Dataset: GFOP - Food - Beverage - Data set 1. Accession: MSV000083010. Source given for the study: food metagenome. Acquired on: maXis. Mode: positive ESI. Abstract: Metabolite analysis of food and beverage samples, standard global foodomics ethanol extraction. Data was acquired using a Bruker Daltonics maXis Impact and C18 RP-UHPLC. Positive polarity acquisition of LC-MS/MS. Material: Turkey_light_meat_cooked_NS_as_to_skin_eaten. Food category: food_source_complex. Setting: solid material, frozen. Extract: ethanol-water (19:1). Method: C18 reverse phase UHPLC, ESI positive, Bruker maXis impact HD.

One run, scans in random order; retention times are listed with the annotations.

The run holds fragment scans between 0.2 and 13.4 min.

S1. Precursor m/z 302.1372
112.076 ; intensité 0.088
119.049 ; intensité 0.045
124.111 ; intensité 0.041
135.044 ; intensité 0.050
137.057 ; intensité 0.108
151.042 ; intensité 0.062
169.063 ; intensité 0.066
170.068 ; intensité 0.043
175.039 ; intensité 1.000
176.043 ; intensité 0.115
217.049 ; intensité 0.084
Composition C17H20NO4+; not identified further. Estimated probability 0.95. It comes off at 5.4 min.
Fragment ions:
217.049 C12H9O4+ loss of C5H11N
175.039 C10H7O3+ loss of C7H13NO
169.063 C12H9O+ loss of C5H11NO3
135.044 C8H7O2+ loss of C9H13NO2
124.111 C8H14N+ loss of C9H6O4
119.049 C8H7O+ loss of C9H13NO3
112.076 C6H10NO+ loss of C11H10O3

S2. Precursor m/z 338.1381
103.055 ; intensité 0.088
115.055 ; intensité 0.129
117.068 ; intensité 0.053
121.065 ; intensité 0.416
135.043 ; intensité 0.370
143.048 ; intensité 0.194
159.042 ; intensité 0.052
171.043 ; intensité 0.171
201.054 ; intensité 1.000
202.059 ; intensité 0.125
Composition C20H20NO4+; not identified further. Class: Benzodioxoles. Estimated probability 1.00. It comes off at 5.5 min.
Fragment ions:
201.054 C12H9O3+ loss of C8H11NO
171.043 C11H7O2+ loss of C9H13NO2
143.048 C10H7O+ loss of C10H13NO3
135.043 C8H7O2+
121.065 C8H9O+
103.055 C8H7+

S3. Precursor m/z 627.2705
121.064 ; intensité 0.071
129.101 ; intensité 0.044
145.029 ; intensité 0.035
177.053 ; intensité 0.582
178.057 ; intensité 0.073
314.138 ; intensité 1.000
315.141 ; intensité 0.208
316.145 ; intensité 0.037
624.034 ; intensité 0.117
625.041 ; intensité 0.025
Composition C36H39N2O8+; not identified further. Estimated probability 1.00. It comes off at 4.4 min.
Fragment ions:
314.138 C18H20NO4+
177.053 C10H9O3+
129.101 C6H13N2O+
121.064 C8H9O+

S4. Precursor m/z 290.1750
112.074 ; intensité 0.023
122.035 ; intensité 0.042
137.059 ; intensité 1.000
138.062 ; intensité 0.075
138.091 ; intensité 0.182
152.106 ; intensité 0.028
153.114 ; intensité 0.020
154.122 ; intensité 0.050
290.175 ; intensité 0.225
Composition C17H24NO3+; not identified further. Estimated probability 0.99. It comes off at 5.2 min.
Fragment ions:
290.175 C17H24NO3+ (precursor)
154.122 C9H16NO+ loss of C8H8O2
138.091 C8H12NO+ loss of C9H12O2
137.059 C8H9O2+ loss of C9H15NO

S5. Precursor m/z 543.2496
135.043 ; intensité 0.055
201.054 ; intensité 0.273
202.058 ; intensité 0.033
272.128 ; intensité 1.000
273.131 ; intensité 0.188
Composition C32H35N2O6+; not identified further. Estimated probability 1.00. It comes off at 5.6 min.
Fragment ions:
272.128 C16H18NO3+
201.054 C12H9O3+
135.043 C8H7O2+

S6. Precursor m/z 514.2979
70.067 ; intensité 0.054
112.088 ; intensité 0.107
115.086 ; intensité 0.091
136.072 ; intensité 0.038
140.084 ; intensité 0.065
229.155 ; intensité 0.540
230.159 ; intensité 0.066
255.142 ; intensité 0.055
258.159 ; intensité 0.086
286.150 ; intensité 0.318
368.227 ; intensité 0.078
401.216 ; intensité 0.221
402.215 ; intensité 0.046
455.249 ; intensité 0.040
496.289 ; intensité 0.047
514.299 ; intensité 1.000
Ion C22H40N7O7+, likely [M+H]+ of C22H39N7O7; structure open. Estimated probability 0.99. It comes off at 2.7 min.
Fragment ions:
514.299 C22H40N7O7+ (precursor)
496.289 C22H38N7O6+ loss of H2O
455.249 C21H35N4O7+ loss of CH5N3
401.216 C21H29N4O4+ loss of CH11N3O3
368.227 C17H30N5O4+ loss of C5H10N2O3
286.150 C11H20N5O4+
258.159 C15H20N3O+
255.142 C10H23O7+
229.155 C11H21N2O3+
115.086 C5H11N2O+

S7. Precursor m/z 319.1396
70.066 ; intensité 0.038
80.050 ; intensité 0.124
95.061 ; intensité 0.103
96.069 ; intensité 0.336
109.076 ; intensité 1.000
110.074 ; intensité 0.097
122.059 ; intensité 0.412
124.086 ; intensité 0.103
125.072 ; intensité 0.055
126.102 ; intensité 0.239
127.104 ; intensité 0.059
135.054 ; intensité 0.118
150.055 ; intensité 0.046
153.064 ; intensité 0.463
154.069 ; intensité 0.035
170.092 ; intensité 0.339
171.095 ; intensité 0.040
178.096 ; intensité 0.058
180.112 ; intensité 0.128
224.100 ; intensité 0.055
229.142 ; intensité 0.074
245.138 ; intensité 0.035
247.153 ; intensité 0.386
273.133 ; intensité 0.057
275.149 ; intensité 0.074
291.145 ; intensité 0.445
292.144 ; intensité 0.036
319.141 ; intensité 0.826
Ion C15H19N4O4+, likely [M+H]+ of C15H18N4O4; structure open. Estimated probability 0.92. It comes off at 0.8 min.
Fragment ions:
319.141 C15H19N4O4+ (precursor)
291.145 C14H19N4O3+ loss of CO
275.149 C14H19N4O2+ loss of CO2
273.133 C14H17N4O2+ loss of CH2O2
247.153 C13H19N4O+ loss of C2O3
229.142 C13H17N4+ loss of C2H2O4
180.112 C9H14N3O+ loss of C6H5NO3
178.096 C9H12N3O+ loss of C6H7NO3
170.092 C7H12N3O2+ loss of C8H7NO2
153.064 C7H9N2O2+ loss of C8H10N2O2
150.055 C8H8NO2+ loss of C7H11N3O2
135.054 C7H7N2O+ loss of C8H12N2O3
126.102 C6H12N3+ loss of C9H7NO4
124.086 C6H10N3+ loss of C9H9NO4
122.059 C7H8NO+ loss of C8H11N3O3
109.076 C6H9N2+
95.061 C5H7N2+
Ranked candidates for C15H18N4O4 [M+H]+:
Cn1cncc1CC(NC(=O)CCn1cccc1C=O)C(=O)O (in silico): 23%
something else: 77%

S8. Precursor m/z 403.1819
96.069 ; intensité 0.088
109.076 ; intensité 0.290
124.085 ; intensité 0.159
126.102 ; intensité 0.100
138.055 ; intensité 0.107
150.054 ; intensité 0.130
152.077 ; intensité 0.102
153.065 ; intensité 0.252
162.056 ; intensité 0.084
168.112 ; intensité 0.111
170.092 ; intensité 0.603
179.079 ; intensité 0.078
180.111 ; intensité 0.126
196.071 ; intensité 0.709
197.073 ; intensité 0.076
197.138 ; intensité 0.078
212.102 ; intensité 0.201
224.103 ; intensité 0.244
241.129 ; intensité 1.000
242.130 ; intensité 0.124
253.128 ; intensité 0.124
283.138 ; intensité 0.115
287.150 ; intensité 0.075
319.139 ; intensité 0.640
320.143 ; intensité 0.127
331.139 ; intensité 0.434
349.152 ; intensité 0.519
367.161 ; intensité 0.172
Ion C16H27N4O8+, likely [M+H]+ of C16H26N4O8; structure open. Estimated probability 0.98. It comes off at 0.3 min.
Fragment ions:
367.161 C16H23N4O6+ loss of 2 H2O
287.150 C15H19N4O2+ loss of CH8O6
241.129 C10H17N4O3+ loss of C6H10O5
212.102 C9H14N3O3+ loss of C7H13NO5
197.138 C9H17N4O+
196.071 C8H10N3O3+
170.092 C7H12N3O2+
168.112 C8H14N3O+
153.065 C7H9N2O2+
150.054 C8H8NO2+
138.055 C7H8NO2+
126.102 C6H12N3+
124.085 C6H10N3+
109.076 C6H9N2+
Ranked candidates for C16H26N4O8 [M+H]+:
Cn1cncc1CC(NC(=O)CCNCC(=O)C(O)C(O)C(O)CO)C(=O)O (in silico): 23%
something else: 77%

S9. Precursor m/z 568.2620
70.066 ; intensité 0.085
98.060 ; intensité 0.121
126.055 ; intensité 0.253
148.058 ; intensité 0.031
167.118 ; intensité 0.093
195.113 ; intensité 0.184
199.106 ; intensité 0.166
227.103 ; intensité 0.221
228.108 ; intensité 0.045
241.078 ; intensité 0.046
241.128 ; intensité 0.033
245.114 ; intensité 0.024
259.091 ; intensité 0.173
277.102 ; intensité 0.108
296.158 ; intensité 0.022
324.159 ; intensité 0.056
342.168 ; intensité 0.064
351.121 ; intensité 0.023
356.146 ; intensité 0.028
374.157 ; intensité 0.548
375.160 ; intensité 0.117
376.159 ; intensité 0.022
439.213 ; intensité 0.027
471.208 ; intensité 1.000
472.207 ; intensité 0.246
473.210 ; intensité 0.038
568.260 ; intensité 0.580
Ion C25H38N5O10+, likely [M+H]+ of C25H37N5O10; structure open. Class: Polypeptides. Estimated probability 0.98. It comes off at 0.6 min.
Fragment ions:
568.260 C25H38N5O10+ (precursor)
472.207 C24H30N3O7+ loss of CH8N2O3
471.208 C20H31N4O9+ loss of C5H7NO
374.157 C20H24NO6+ loss of C5H14N4O4
342.168 C20H24NO4+
324.159 C20H22NO3+
277.102 C10H17N2O7+
259.091 C10H15N2O6+
241.078 C5H13N4O7+
227.103 C10H15N2O4+
199.106 C9H15N2O3+
167.118 C9H15N2O+
126.055 C6H8NO2+
98.060 C5H8NO+
Ranked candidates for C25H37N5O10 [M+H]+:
O=C(O)CCC(NC(=O)C(CCC(=O)O)NC(=O)C1CCCN1C(=O)C1CCCN1C(=O)C1CCCN1)C(=O)O (in silico): 21%
something else: 79%

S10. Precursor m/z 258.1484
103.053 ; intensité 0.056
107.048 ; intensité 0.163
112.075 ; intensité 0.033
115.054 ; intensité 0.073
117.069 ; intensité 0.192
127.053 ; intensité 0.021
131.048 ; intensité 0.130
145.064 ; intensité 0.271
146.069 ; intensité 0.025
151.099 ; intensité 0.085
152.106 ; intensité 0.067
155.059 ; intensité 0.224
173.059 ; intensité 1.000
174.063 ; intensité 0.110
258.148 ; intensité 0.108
Composition C16H20NO2+; not identified further. Estimated probability 1.00. It comes off at 5.2 min.
Fragment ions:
258.148 C16H20NO2+ (precursor)
173.059 C11H9O2+ loss of C5H11N
152.106 C9H14NO+ loss of C7H6O
145.064 C10H9O+ loss of C6H11NO
131.048 C9H7O+ loss of C7H13NO
117.069 C9H9+ loss of C7H11NO2
115.054 C9H7+ loss of C7H13NO2
107.048 C7H7O+ loss of C9H13NO
103.053 C8H7+ loss of C8H13NO2

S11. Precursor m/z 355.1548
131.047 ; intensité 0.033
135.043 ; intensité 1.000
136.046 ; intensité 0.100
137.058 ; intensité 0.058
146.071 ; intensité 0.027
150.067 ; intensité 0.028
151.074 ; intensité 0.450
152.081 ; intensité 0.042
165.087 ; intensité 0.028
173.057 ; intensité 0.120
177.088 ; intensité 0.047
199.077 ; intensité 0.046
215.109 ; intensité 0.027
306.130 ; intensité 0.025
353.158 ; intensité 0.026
Composition C21H23O5+; not identified further. Estimated probability 0.99. It comes off at 5.6 min.
Fragment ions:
151.074 C9H11O2+
137.058 C8H9O2+
135.043 C8H7O2+
Ranked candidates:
COc1ccc(CC2COC=C2Cc2ccc3c(c2)OCO3)cc1OC as [M+H]+ (in silico): 15%
3,4-dimethoxy-3,4-desmethylenedioxycubebin, COc1ccc(CC2COC(O)C2Cc2ccc3c(c2)OCO3)cc1OC as [M+H-H2O]+: 13%
9-Hydroxy-3,4-dimethoxy-3',4'-methylenoxy-9,9'-epoxylignan, COc1ccc(CC2C(Cc3ccc4c(c3)OCO4)COC2O)cc1OC as [M+H-H2O]+: 6%
something else: 66%

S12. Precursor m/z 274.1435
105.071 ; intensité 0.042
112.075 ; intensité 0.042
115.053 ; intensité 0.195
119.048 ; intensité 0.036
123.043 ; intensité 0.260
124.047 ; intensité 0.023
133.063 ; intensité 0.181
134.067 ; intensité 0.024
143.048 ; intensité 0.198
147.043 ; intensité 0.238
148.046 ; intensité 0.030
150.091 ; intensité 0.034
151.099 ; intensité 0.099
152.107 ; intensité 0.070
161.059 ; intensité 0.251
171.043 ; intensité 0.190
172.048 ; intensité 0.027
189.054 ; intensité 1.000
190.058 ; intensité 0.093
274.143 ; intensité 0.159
Composition C16H20NO3+; not identified further. Estimated probability 1.00. It comes off at 4.8 min.
Fragment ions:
274.143 C16H20NO3+ (precursor)
189.054 C11H9O3+ loss of C5H11N
171.043 C11H7O2+ loss of C5H13NO
161.059 C10H9O2+ loss of C6H11NO
152.107 C9H14NO+ loss of C7H6O2
147.043 C9H7O2+ loss of C7H13NO
143.048 C10H7O+ loss of C6H13NO2
133.063 C9H9O+ loss of C7H11NO2
123.043 C7H7O2+ loss of C9H13NO
115.053 C9H7+ loss of C7H13NO3
112.075 C6H10NO+ loss of C10H10O2

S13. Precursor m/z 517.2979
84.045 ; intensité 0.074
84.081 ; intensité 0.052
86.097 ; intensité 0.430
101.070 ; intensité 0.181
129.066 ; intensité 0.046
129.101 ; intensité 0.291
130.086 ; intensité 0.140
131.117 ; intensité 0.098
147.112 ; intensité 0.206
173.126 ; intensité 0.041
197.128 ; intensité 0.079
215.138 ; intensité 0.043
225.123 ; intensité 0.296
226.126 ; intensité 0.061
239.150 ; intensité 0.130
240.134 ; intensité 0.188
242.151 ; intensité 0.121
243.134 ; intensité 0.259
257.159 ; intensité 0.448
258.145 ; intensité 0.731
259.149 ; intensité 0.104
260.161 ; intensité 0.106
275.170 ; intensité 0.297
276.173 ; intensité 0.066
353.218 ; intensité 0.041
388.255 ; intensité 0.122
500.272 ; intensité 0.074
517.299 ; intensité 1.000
Ion C22H41N6O8+, likely [M+H]+ of C22H40N6O8; structure open. Estimated probability 0.99. It comes off at 0.7 min.
Fragment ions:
517.299 C22H41N6O8+ (precursor)
500.272 C22H38N5O8+ loss of NH3
388.255 C17H34N5O5+ loss of C5H7NO3
353.218 C17H29N4O4+ loss of C5H12N2O4
275.170 C11H23N4O4+
257.159 C11H21N4O3+
240.134 C11H18N3O3+
239.150 C11H19N4O2+
225.123 C11H17N2O3+
215.138 C10H19N2O3+
197.128 C10H17N2O2+
147.112 C6H15N2O2+
131.117 C6H15N2O+
130.086 C6H12NO2+
129.101 C6H13N2O+
129.066 C5H9N2O2+
101.070 C4H9N2O+
86.097 C5H12N+
84.081 C5H10N+
84.045 C4H6NO+

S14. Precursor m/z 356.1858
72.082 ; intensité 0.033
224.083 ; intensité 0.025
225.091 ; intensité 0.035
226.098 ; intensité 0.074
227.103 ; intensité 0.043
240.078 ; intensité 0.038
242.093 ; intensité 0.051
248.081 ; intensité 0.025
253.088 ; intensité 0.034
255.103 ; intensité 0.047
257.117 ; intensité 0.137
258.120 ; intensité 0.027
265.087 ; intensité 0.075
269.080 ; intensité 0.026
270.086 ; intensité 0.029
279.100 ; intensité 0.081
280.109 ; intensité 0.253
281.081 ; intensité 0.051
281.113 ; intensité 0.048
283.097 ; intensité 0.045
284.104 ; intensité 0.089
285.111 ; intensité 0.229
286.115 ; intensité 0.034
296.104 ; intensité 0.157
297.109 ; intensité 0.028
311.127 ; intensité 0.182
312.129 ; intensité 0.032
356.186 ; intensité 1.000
Composition C21H26NO4+; not identified further. Estimated probability 1.00. It comes off at 3.4 min.
Fragment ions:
356.186 C21H26NO4+ (precursor)
311.127 C19H19O4+ loss of C2H7N
296.104 C18H16O4+•
285.111 C17H17O4+ loss of C4H9N
284.104 C17H16O4+•
283.097 C17H15O4+ loss of C4H11N
280.109 C18H16O3+•
279.100 C18H15O3+ loss of C3H11NO
270.086 C16H14O4+•
269.080 C16H13O4+ loss of C5H13N
257.117 C16H17O3+ loss of C5H9NO
255.103 C19H13N+•
242.093 C15H14O3+•
240.078 C15H12O3+•
226.098 C15H14O2+•
225.091 C15H13O2+ loss of C6H13NO2

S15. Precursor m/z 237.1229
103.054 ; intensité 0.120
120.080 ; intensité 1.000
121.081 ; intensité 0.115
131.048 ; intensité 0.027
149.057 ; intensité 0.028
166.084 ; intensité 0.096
Ion C12H17N2O3+, likely [M+H]+ of C12H16N2O3; structure open. Class: Carboxylic acids and derivatives. Estimated probability 0.98. It comes off at 1.3 min.
Fragment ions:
120.080 C8H10N+ loss of C4H7NO3
103.054 C8H7+ loss of C4H10N2O3
Ranked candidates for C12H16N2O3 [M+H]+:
2-(ethylcarbamoylamino)-3-phenylpropanoic acid, CCNC(=O)NC(Cc1ccccc1)C(=O)O: 14%
Ala-phe, CC(N)C(=O)NC(Cc1ccccc1)C(=O)O: 11%
beta-Ala-Phe, NCCC(=O)NC(Cc1ccccc1)C(=O)O: 5%
something else: 70%

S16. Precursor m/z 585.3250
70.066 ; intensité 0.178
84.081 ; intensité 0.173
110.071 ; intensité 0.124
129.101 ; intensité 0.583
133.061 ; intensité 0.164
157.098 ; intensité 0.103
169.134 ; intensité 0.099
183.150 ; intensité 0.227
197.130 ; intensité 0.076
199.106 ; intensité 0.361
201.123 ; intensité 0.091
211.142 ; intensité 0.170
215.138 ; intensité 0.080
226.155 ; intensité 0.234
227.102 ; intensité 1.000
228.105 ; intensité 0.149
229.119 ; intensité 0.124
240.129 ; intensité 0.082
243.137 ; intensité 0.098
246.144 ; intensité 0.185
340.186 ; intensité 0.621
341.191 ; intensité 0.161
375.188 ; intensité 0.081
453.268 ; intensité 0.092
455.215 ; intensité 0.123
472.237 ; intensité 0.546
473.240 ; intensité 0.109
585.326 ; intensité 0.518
Ion C26H45N6O9+, likely [M+H]+ of C26H44N6O9; structure open. Estimated probability 0.92. It comes off at 3.5 min.
Fragment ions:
585.326 C26H45N6O9+ (precursor)
472.237 C20H34N5O8+ loss of C6H11NO
453.268 C22H37N4O6+ loss of C4H8N2O3
340.186 C16H26N3O5+
246.144 C10H20N3O4+
243.137 C16H19O2+
240.129 C6H18N5O5+
229.119 C11H13N6+
226.155 C11H20N3O2+
215.138 C10H19N2O3+
211.142 C9H17N5O+•
201.123 C9H17N2O3+
199.106 C9H15N2O3+
133.061 C4H9N2O3+
129.101 C6H13N2O+
110.071 C5H8N3+
84.081 C5H10N+

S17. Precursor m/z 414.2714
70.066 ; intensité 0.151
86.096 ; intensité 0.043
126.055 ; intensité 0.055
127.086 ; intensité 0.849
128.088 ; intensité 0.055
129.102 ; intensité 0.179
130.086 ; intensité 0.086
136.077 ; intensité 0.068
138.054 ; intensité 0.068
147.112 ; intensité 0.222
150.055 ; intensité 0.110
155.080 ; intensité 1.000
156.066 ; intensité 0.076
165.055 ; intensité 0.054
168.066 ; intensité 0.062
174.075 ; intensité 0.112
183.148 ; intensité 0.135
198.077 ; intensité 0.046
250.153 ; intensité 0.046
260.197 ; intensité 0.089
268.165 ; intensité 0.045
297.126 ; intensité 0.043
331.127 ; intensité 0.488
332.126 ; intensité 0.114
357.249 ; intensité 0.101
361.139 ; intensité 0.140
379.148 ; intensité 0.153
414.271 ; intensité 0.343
Ion C19H36N5O5+, likely [M+H]+ of C19H35N5O5; structure open. Estimated probability 0.94. It comes off at 0.5 min.
Fragment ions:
414.271 C19H36N5O5+ (precursor)
357.249 C17H33N4O4+ loss of C2H3NO
268.165 C13H22N3O3+ loss of C6H14N2O2
260.197 C12H26N3O3+ loss of C7H10N2O2
250.153 C13H20N3O2+ loss of C6H16N2O3
198.077 C10H8N5+
183.148 C10H19N2O+
174.075 C7H12NO4+
168.066 C8H10NO3+
155.080 C7H11N2O2+
150.055 C8H8NO2+
147.112 C6H15N2O2+
138.054 C7H8NO2+
130.086 C6H12NO2+
129.102 C6H13N2O+
127.086 C6H11N2O+
126.055 C6H8NO2+
86.096 C5H12N+
70.066 C4H8N+
Ranked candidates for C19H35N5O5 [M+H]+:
CC(C)CC(NC(=O)C1CCCN1C(=O)CN)C(=O)NC(CCCCN)C(=O)O (in silico): 17%
CCC(C)C(NC(=O)C1CCCN1C(=O)CN)C(=O)NC(CCCCN)C(=O)O (in silico): 6%
something else: 77%

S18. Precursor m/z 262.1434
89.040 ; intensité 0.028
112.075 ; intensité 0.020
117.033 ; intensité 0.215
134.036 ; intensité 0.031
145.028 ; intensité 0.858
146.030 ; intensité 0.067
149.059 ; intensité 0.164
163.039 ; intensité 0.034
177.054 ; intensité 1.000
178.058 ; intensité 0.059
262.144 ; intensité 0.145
Composition C15H20NO3+; not identified further. Class: Cinnamic acids and derivatives. Estimated probability 1.00. It comes off at 4.8 min.
Fragment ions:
262.144 C15H20NO3+ (precursor)
177.054 C10H9O3+ loss of C5H11N
149.059 C9H9O2+ loss of C6H11NO
145.028 C9H5O2+ loss of C6H15NO
117.033 C8H5O+ loss of C7H15NO2

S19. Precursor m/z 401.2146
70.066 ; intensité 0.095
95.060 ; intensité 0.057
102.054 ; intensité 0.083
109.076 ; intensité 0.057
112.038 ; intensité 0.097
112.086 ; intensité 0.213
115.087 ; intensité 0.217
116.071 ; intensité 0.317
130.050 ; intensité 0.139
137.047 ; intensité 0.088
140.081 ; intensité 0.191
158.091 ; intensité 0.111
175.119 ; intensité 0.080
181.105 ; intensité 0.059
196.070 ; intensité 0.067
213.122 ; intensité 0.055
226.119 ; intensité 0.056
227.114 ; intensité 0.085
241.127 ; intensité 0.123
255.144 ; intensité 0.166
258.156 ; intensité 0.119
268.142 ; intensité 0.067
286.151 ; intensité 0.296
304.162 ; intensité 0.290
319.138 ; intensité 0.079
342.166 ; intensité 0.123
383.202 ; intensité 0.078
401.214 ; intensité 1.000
Ion C16H29N6O6+, likely [M+H]+ of C16H28N6O6; structure open. Estimated probability 0.95. It comes off at 0.4 min.
Fragment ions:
401.214 C16H29N6O6+ (precursor)
383.202 C16H27N6O5+ loss of H2O
342.166 C15H24N3O6+ loss of CH5N3
319.138 C15H19N4O4+ loss of CH10N2O2
255.144 C11H19N4O3+ loss of C5H10N2O3
241.127 C10H17N4O3+ loss of C6H12N2O3
227.114 C9H15N4O3+ loss of C7H14N2O3
226.119 C10H16N3O3+ loss of C6H13N3O3
213.122 C10H17N2O3+ loss of C6H12N4O3
196.070 C6H8N6O2+•
175.119 C6H15N4O2+
158.091 C6H12N3O2+
140.081 C6H10N3O+
137.047 C7H7NO2+•
130.050 C5H8NO3+
116.071 C5H10NO2+
115.087 C5H11N2O+
112.086 C5H10N3+
112.038 C5H6NO2+
109.076 C6H9N2+
102.054 C4H8NO2+
95.060 C5H7N2+

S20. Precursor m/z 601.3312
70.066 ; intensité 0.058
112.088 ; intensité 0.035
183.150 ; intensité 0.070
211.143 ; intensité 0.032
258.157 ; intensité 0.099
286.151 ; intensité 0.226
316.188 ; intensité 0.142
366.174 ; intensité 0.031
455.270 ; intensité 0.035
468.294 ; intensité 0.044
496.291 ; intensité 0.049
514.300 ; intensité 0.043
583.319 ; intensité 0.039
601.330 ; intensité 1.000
Ion C25H45N8O9+, likely [M+H]+ of C25H44N8O9; structure open. Estimated probability 0.97. It comes off at 1.7 min.
Fragment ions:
601.330 C25H45N8O9+ (precursor)
583.319 C25H43N8O8+ loss of H2O
455.270 C19H35N8O5+ loss of C6H10O4
211.143 C11H19N2O2+
70.066 C4H8N+
